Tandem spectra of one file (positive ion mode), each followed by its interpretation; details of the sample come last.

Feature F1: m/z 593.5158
81.071, 0.04 | 83.086, 0.03 | 95.087, 0.10 C7H11+ | 97.103, 0.03 | 109.102, 0.10 C8H13+ | 121.101, 0.05 C9H13+ | 123.118, 0.06 C9H15+ | 133.102, 0.03 | 135.117, 0.03 | 137.135, 0.04 | 147.118, 0.03 | 149.133, 0.04 | 161.133, 0.04 | 163.149, 0.03 | 239.239, 0.07 C16H31O+ | 245.228, 0.08 C18H29+ | 257.249, 0.05 C16H33O2+ | 263.238, 0.15 C18H31O+ | 264.241, 0.03 | 313.275, 1.00 C19H37O3+ | 314.279, 0.22 | 315.282, 0.04 | 337.275, 0.71 C21H37O3+ | 338.279, 0.17 | 339.285, 0.03 | 575.504, 0.24 C37H67O4+ | 576.512, 0.10 C37H68O4+• | 591.498, 0.03
Assignment: Likely formula C37H68O5 ([M+H]+, ion C37H69O5+). Likely class: Glycerolipids. (p = 1.00). Retention time: 668 s.

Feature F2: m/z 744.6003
109.101, 0.01 | 121.103, 0.03 | 135.118, 0.02 | 184.073, 0.03 | 247.243, 0.04 C18H31+ | 264.270, 0.10 C18H34N+ | 265.274, 0.02 | 282.280, 0.20 C18H36NO+ | 283.284, 0.04 | 300.291, 0.14 C18H38NO2+ | 301.293, 0.02 | 546.525, 0.07 C36H68NO2+ | 547.527, 0.03 | 564.536, 1.00 C36H70NO3+ | 565.541, 0.40 | 566.543, 0.07 | 567.545, 0.01 | 582.546, 0.31 C36H72NO4+ | 583.551, 0.11 | 584.558, 0.03 | 600.509, 0.01
Assignment: Lipid HexCer 36:1;O3 (C42H81NO9, [M+H]+); chains and positions are not fixed. (p = 0.98). Retention time: 639 s.

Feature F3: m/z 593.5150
81.070, 0.06 C6H9+ | 83.086, 0.05 C6H11+ | 85.102, 0.04 | 95.087, 0.11 C7H11+ | 97.102, 0.04 C7H13+ | 109.102, 0.10 C8H13+ | 121.102, 0.04 C9H13+ | 123.118, 0.08 C9H15+ | 133.101, 0.04 | 135.116, 0.04 | 137.133, 0.04 | 147.117, 0.04 | 149.133, 0.04 C11H17+ | 151.148, 0.03 | 161.133, 0.05 C12H17+ | 163.149, 0.03 | 165.165, 0.03 | 239.238, 0.08 C16H31O+ | 245.226, 0.08 C18H29+ | 257.247, 0.06 | 263.238, 0.15 C18H31O+ | 313.274, 1.00 C19H37O3+ | 314.278, 0.24 | 315.280, 0.03 | 337.275, 0.68 C21H37O3+ | 338.278, 0.18 | 575.504, 0.25 C37H67O4+ | 576.508, 0.10
Assignment: Likely formula C37H68O5 ([M+H]+, ion C37H69O5+). (p = 1.00). Retention time: 633 s.

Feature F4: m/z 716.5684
121.102, 0.02 | 135.118, 0.03 | 247.243, 0.03 | 264.270, 0.10 C18H34N+ | 265.273, 0.02 | 272.259, 0.10 C16H34NO2+ | 273.262, 0.02 | 282.280, 0.19 C18H36NO+ | 283.283, 0.04 | 300.291, 0.02 | 518.494, 0.07 C34H64NO2+ | 519.498, 0.02 | 536.505, 1.00 C34H66NO3+ | 537.508, 0.38 | 538.512, 0.08 | 554.515, 0.31 C34H68NO4+ | 555.518, 0.12 | 556.521, 0.02
Assignment: Likely formula C40H77NO9 ([M+H]+, ion C40H78NO9+). Likely class: Sphingolipids. (p = 0.99). Retention time: 603 s.

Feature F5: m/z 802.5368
86.096, 0.07 C5H12N+ | 146.982, 0.84 C2H5NaO4P+ | 147.985, 0.03 | 158.966, 0.03 | 184.074, 0.25 | 195.003, 0.05 C3H9NaO6P+ | 200.954, 0.02 | 226.952, 0.08 | 362.931, 0.03 | 394.882, 0.02 | 463.219, 0.05 | 464.221, 0.02 | 465.237, 0.05 | 477.201, 0.03 | 597.487, 0.27 | 598.492, 0.14 | 599.488, 0.03 | 619.469, 1.00 C32H69NaO7P+ | 620.472, 0.39 | 621.477, 0.11 | 661.613, 0.02 | 743.463, 0.59 C41H69NaO8P+ | 744.465, 0.28 | 745.465, 0.07 | 761.405, 0.02 | 800.483, 0.08 | 800.563, 0.03 | 802.536, 0.98 C44H78NNaO8P+ (precursor)
Assignment: Lipid PC 36:5 (C44H78NO8P, [M+Na]+); chains and positions are not fixed. (p = 0.97). Retention time: 790 s.

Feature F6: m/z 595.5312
71.087, 0.03 | 81.071, 0.03 | 83.086, 0.04 C6H11+ | 85.102, 0.05 C6H13+ | 95.086, 0.08 C7H11+ | 97.103, 0.06 | 109.102, 0.07 C8H13+ | 111.117, 0.03 | 121.102, 0.04 C9H13+ | 123.118, 0.04 C9H15+ | 135.117, 0.04 | 137.132, 0.03 | 149.132, 0.04 | 163.150, 0.02 | 239.237, 0.08 C16H31O+ | 247.242, 0.07 C18H31+ | 257.249, 0.09 C16H33O2+ | 265.253, 0.13 C18H33O+ | 266.257, 0.03 | 310.312, 0.02 | 313.275, 1.00 C19H37O3+ | 314.279, 0.20 | 315.279, 0.02 | 339.290, 0.86 C21H39O3+ | 340.294, 0.25 | 341.296, 0.03 | 577.520, 0.29 C37H69O4+ | 578.524, 0.15
Assignment: Ion formula probably C37H71O5+. Retention time: 658 s.

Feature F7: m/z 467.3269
118.066, 0.03 C8H8N+ | 130.066, 0.04 C9H8N+ | 131.068, 0.01 | 132.081, 0.05 C9H10N+ | 142.067, 0.01 | 144.081, 0.04 C10H10N+ | 146.060, 0.20 C9H8NO+ | 147.064, 0.02 | 159.092, 0.34 C10H11N2+ | 160.096, 0.04 | 170.060, 0.04 C11H8NO+ | 187.088, 0.01 C11H11N2O+ | 188.071, 1.00 C11H10NO2+ | 189.074, 0.11 | 190.077, 0.02 | 205.098, 0.10 C11H13N2O2+ | 206.100, 0.02 | 421.321, 0.02
Assignment: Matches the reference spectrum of FA 18:2 amide of tryptophan: C29H42N2O3, ion [M+H]+. The chain is known only by its carbons and double bonds. Belongs to N-acyl amide. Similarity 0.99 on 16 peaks. Retention time: 503 s.

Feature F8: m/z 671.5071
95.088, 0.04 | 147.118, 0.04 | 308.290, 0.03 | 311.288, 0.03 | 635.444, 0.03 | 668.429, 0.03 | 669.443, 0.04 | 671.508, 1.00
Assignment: Not annotated. Retention time: 558 s.

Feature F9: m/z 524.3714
86.097, 0.05 C5H12N+ | 104.108, 0.22 C5H14NO+ | 105.111, 0.02 | 125.000, 0.06 C2H6O4P+ | 166.063, 0.01 | 184.074, 1.00 C5H15NO4P+ | 185.076, 0.06 | 258.110, 0.02 | 341.305, 0.04 | 342.309, 0.01 | 506.361, 0.04 C26H53NO6P+ | 507.365, 0.02 | 524.371, 0.17 C26H55NO7P+ (precursor)
Assignment: Fragments are those of a lysophosphatidylcholine. Mass fits LPC 18:0, C26H54NO7P, as [M+H]+. Retention time: 461 s.

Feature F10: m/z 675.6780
83.087, 0.03 | 95.086, 0.04 C7H11+ | 97.102, 0.06 C7H13+ | 109.102, 0.04 C8H13+ | 111.117, 0.05 C8H15+ | 114.092, 0.04 C6H12NO+ | 121.102, 0.03 | 123.117, 0.04 | 128.107, 0.06 C7H14NO+ | 135.118, 0.07 C10H15+ | 139.112, 0.03 | 142.124, 0.03 | 149.132, 0.06 C11H17+ | 156.138, 0.03 | 163.149, 0.05 C12H19+ | 170.154, 0.03 | 184.170, 0.03 | 198.186, 0.03 | 212.201, 0.04 | 240.233, 0.03 | 254.248, 0.03 | 268.264, 0.03 | 303.305, 0.17 C22H39+ | 304.309, 0.04 | 321.316, 0.28 C22H41O+ | 322.319, 0.07 | 338.342, 1.00 C22H44NO+ | 339.346, 0.24
Assignment: The ion is C44H87N2O2+. Likely class: Fatty Acyls. (p = 0.99). Retention time: 586 s.

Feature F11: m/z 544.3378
86.097, 0.04 C5H12N+ | 104.108, 0.33 C5H14NO+ | 105.110, 0.02 | 146.982, 0.19 C2H5NaO4P+ | 184.074, 0.02 | 339.290, 0.14 | 340.292, 0.04 | 361.273, 0.01 | 441.238, 0.02 C21H39NaO6P+ | 475.214, 0.01 | 485.264, 1.00 C23H43NaO7P+ | 486.267, 0.25 | 487.270, 0.04 | 504.343, 0.02 | 541.327, 0.02 | 544.337, 0.16 C26H52NNaO7P+ (precursor)
Assignment: [M+Na]+ of C26H52NO7P. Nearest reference: LPC 18:1; the fit is partial. Double-bond position and branching are not determined. Class: lysophosphatidylcholine. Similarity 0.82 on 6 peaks. Retention time: 434 s.

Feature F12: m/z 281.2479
67.055, 0.17 C5H7+ | 69.071, 0.32 C5H9+ | 79.055, 0.21 C6H7+ | 81.071, 0.64 C6H9+ | 83.086, 0.50 C6H11+ | 91.054, 0.39 C7H7+ | 93.071, 0.46 C7H9+ | 95.086, 1.00 C7H11+ | 97.065, 0.21 C6H9O+ | 97.102, 0.63 C7H13+ | 105.070, 0.59 C8H9+ | 107.086, 0.37 C8H11+ | 109.101, 0.78 C8H13+ | 111.117, 0.26 C8H15+ | 119.086, 0.71 C9H11+ | 121.102, 0.63 C9H13+ | 123.117, 0.38 C9H15+ | 133.101, 0.80 C10H13+ | 135.117, 0.47 C10H15+ | 137.097, 0.14 C9H13O+ | 147.117, 0.80 C11H15+ | 149.133, 0.33 C11H17+ | 151.113, 0.20 C10H15O+ | 161.132, 0.47 | 163.150, 0.19 | 175.148, 0.30 | 189.165, 0.17 | 245.226, 0.33
Assignment: The ion is C18H33O2+. Likely class: Fatty Acyls. (p = 1.00). Retention time: 518 s.

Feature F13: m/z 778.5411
121.102, 0.01 | 125.001, 0.02 | 184.074, 1.00 C5H15NO4P+ | 185.077, 0.08 | 186.076, 0.01 | 243.210, 0.01 | 261.222, 0.02 | 335.259, 0.05 C21H35O3+ | 336.263, 0.01 | 337.274, 0.04 | 339.291, 0.05 C21H39O3+ | 340.294, 0.02 | 342.243, 0.03 | 455.218, 0.02 | 457.234, 0.12 | 458.239, 0.03 | 471.217, 0.04 C23H36O8P+ | 472.216, 0.01 | 599.504, 0.02 | 605.557, 0.01 | 615.504, 0.02 | 616.507, 0.01 | 617.516, 0.14 C39H69O5+ | 618.518, 0.04 | 619.522, 0.01 | 760.486, 0.01 | 776.485, 0.02 | 778.540, 0.08 C44H77NO8P+ (precursor)
Assignment: PC 36:6, C44H76NO8P, [M+H]+; phosphatidylcholine by its class-specific fragments. Only the total of carbons and double bonds is known. Retention time: 600 s.

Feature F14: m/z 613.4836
95.086, 0.15 C7H11+ | 109.102, 0.11 C8H13+ | 119.086, 0.11 C9H11+ | 121.101, 0.16 C9H13+ | 123.119, 0.10 | 133.100, 0.12 | 135.117, 0.21 C10H15+ | 145.102, 0.11 C11H13+ | 147.119, 0.09 | 149.132, 0.12 C11H17+ | 159.117, 0.11 C12H15+ | 161.133, 0.12 C12H17+ | 173.133, 0.13 C13H17+ | 223.063, 0.16 | 259.206, 0.15 C18H27O+ | 261.222, 0.25 C18H29O+ | 267.000, 0.13 | 285.011, 0.12 | 333.245, 0.09 | 335.259, 0.57 C21H35O3+ | 336.260, 0.12 | 337.275, 0.13 C21H37O3+ | 355.071, 0.31 | 356.070, 0.09 | 359.030, 0.09 | 595.474, 0.19 C39H63O4+ | 596.476, 0.09 | 613.483, 1.00 C39H65O5+ (precursor)
Assignment: Likely formula C39H64O5 ([M+H]+, ion C39H65O5+). (p = 0.97). Retention time: 575 s.

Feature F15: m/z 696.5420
95.085, 0.02 | 107.087, 0.02 | 121.102, 0.02 | 133.102, 0.02 | 147.119, 0.02 | 233.224, 0.03 | 245.228, 0.04 C18H29+ | 250.255, 0.08 C17H32N+ | 251.256, 0.03 | 262.253, 1.00 C18H32N+ | 263.256, 0.22 | 264.261, 0.02 | 272.259, 0.04 | 280.265, 0.08 C18H34NO+ | 281.269, 0.03 | 337.276, 0.02 | 504.480, 0.03 | 516.479, 0.15 C34H62NO2+ | 517.482, 0.08 | 518.492, 0.06 | 519.497, 0.03 | 534.486, 0.04 | 535.496, 0.02 | 597.495, 0.02 | 599.505, 0.14 C39H67O4+ | 600.505, 0.05 | 693.528, 0.02 | 696.541, 0.05
Assignment: Likely formula C40H73NO8 ([M+H]+, ion C40H74NO8+). Likely class: Sphingolipids. (p = 0.97). Retention time: 598 s.

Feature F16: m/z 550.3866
86.097, 0.04 C5H12N+ | 104.107, 0.23 C5H14NO+ | 125.000, 0.04 | 166.066, 0.02 | 184.074, 1.00 C5H15NO4P+ | 185.078, 0.04 | 258.112, 0.02 | 367.323, 0.03 | 532.375, 0.05 | 533.382, 0.02 | 550.387, 0.21 C28H57NO7P+ (precursor)
Assignment: lysophosphatidylcholine; LPC 20:1; C28H56NO7P; [M+H]+. Retention time: 468 s.

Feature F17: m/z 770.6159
95.088, 0.02 | 119.085, 0.01 | 121.102, 0.02 | 135.118, 0.01 | 184.075, 0.11 C9H12O4+• | 233.227, 0.05 C17H29+ | 245.226, 0.05 | 250.255, 0.10 C17H32N+ | 251.258, 0.03 | 262.254, 1.00 C18H32N+ | 263.257, 0.22 | 264.262, 0.02 | 280.264, 0.11 C18H34NO+ | 281.269, 0.04 | 328.320, 0.04 | 329.327, 0.02 | 560.540, 0.06 C37H70NO2+ | 561.542, 0.02 | 572.542, 0.25 C38H70NO2+ | 573.545, 0.12 | 574.556, 0.06 C38H72NO2+ | 575.561, 0.02 | 590.551, 0.19 C38H72NO3+ | 591.555, 0.07 | 592.555, 0.01 | 752.603, 0.07 | 753.608, 0.04 | 754.609, 0.01
Assignment: Lipid HexCer 38:2;O3 (C44H83NO9, [M+H]+); chains and positions are not fixed. (p = 0.99). Retention time: 660 s.

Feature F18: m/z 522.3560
86.097, 0.06 C5H12N+ | 104.108, 0.24 C5H14NO+ | 105.111, 0.01 | 125.000, 0.07 C2H6O4P+ | 166.063, 0.02 | 184.074, 1.00 C5H15NO4P+ | 185.077, 0.06 | 258.110, 0.02 | 339.290, 0.04 | 504.345, 0.04 C26H51NO6P+ | 505.348, 0.01 | 522.355, 0.14 C26H53NO7P+ (precursor)
Assignment: [M+H]+ of LPC 18:1, C26H52NO7P (rule-based lipid annotation). Double-bond position and branching are not determined. Retention time: 435 s.

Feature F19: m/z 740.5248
81.072, 0.02 | 93.072, 0.01 | 95.087, 0.04 C7H11+ | 107.085, 0.02 | 109.101, 0.03 | 121.101, 0.02 | 123.119, 0.03 | 133.102, 0.01 | 135.118, 0.02 | 137.132, 0.02 | 161.135, 0.02 | 163.149, 0.01 | 175.149, 0.03 | 245.228, 0.02 | 263.238, 0.08 C18H31O+ | 264.240, 0.02 | 306.280, 0.06 C20H36NO+ | 307.284, 0.01 | 308.296, 0.02 | 313.275, 0.01 | 319.262, 0.02 | 325.276, 0.01 | 337.274, 0.06 C21H37O3+ | 564.542, 0.04 | 599.506, 1.00 C39H67O4+ | 600.508, 0.46 | 601.510, 0.11 | 602.509, 0.02
Assignment: PE 36:4, C41H74NO8P, [M+H]+; phosphatidylethanolamine by its class-specific fragments. Retention time: 644 s.

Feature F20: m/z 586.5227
245.228, 0.01 | 263.238, 0.01 | 306.281, 1.00 C20H36NO+ | 307.284, 0.22 | 308.287, 0.02 | 324.291, 0.19 C20H38NO2+ | 325.295, 0.04
Assignment: Likely formula C38H67NO3 ([M+H]+, ion C38H68NO3+). (p = 0.94). Retention time: 684 s.
Chance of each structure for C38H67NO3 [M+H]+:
- 0.18 CCCCCC=CCC=CCCCCCCCC(=O)NCCOC(=O)CCCCCCCC=CCC=CCCCCC (in silico)
- 0.04 CCCCCC=CCC=CCCCCCCCC(=O)N(CCO)C(=O)CCCCCCCC=CCC=CCCCCC
- 0.78 none of these

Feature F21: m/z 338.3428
69.071, 0.38 C5H9+ | 81.071, 0.41 C6H9+ | 83.086, 0.92 C6H11+ | 93.071, 0.49 C7H9+ | 95.087, 0.65 C7H11+ | 97.065, 0.45 C6H9O+ | 97.102, 0.93 C7H13+ | 100.077, 0.54 C5H10NO+ | 107.087, 0.57 C8H11+ | 109.102, 0.41 C8H13+ | 111.081, 0.52 C7H11O+ | 111.117, 0.39 C8H15+ | 114.092, 0.55 C6H12NO+ | 121.102, 0.60 C9H13+ | 123.118, 0.21 C9H15+ | 125.097, 0.45 C8H13O+ | 128.108, 0.36 C7H14NO+ | 135.117, 1.00 C10H15+ | 139.112, 0.38 C9H15O+ | 142.123, 0.28 C8H16NO+ | 149.133, 0.73 C11H17+ | 153.128, 0.25 C10H17O+ | 163.149, 0.41 C12H19+ | 177.164, 0.20 C13H21+ | 296.332, 0.23 C20H42N+ | 303.305, 0.50 C22H39+ | 321.315, 0.42 C22H41O+ | 338.343, 0.84 C22H44NO+ (precursor)
Assignment: The ion is C22H44NO+. (p = 1.00). Retention time: 585 s.

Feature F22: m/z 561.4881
81.071, 0.25 | 83.088, 0.24 | 95.086, 0.50 C7H11+ | 97.102, 0.44 C7H13+ | 107.086, 0.25 C8H11+ | 109.102, 0.45 C8H13+ | 111.117, 0.36 C8H15+ | 119.087, 0.24 C9H11+ | 121.102, 0.22 C9H13+ | 123.118, 0.36 C9H15+ | 133.101, 0.35 C10H13+ | 135.117, 0.40 C10H15+ | 137.096, 0.21 C9H13O+ | 137.133, 0.22 C10H17+ | 147.117, 0.50 C11H15+ | 149.133, 0.36 C11H17+ | 151.112, 0.24 C10H15O+ | 161.133, 0.54 C12H17+ | 163.149, 0.38 C12H19+ | 165.128, 0.30 C11H17O+ | 165.164, 0.24 C12H21+ | 175.148, 0.29 C13H19+ | 179.143, 0.24 C12H19O+ | 189.164, 0.27 C14H21+ | 245.227, 1.00 C18H29+ | 263.237, 0.86 C18H31O+ | 543.476, 0.26 | 561.488, 0.78 C36H65O4+ (precursor)
Assignment: The ion is C36H65O4+. Likely class: Fatty Acyls. (p = 1.00). Retention time: 519 s.

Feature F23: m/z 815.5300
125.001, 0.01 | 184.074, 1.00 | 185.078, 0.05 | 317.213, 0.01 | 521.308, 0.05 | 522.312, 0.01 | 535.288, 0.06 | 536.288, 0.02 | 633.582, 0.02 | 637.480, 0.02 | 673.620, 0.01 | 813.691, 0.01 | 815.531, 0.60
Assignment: Unassigned. Retention time: 588 s.

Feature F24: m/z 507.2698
83.088, 0.02 | 85.103, 0.02 | 95.086, 0.04 C7H11+ | 104.106, 0.01 | 109.103, 0.01 | 115.038, 0.02 | 140.069, 0.06 | 176.992, 0.44 C3H7NaO5P+ | 178.000, 0.02 | 184.072, 0.05 | 195.003, 1.00 C3H9NaO6P+ | 196.008, 0.03 | 239.236, 0.03 | 257.244, 0.01 | 269.036, 0.13 | 313.274, 0.86 C19H37O3+ | 314.278, 0.16 | 337.276, 0.01 | 353.263, 0.03 | 354.268, 0.02 | 415.223, 0.15 C19H37NaO6P+ | 416.224, 0.07 | 433.232, 0.09 | 434.233, 0.02 | 489.258, 0.12 | 490.261, 0.02 | 504.339, 0.02 | 507.269, 0.84 C22H45NaO9P+ (precursor)
Assignment: Lipid LPG 16:0 (C22H45O9P, [M+Na]+); chains and positions are not fixed. (p = 0.91). Retention time: 434 s.

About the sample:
Source given for the study: food metagenome
Acquired on: maXis
Study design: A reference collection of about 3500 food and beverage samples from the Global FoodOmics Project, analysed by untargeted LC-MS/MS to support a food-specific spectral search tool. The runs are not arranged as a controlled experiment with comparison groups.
Extract: ethanol
Method: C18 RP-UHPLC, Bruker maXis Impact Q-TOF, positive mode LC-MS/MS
Material: food and beverage
Study: Global Foodomics dataset 3500
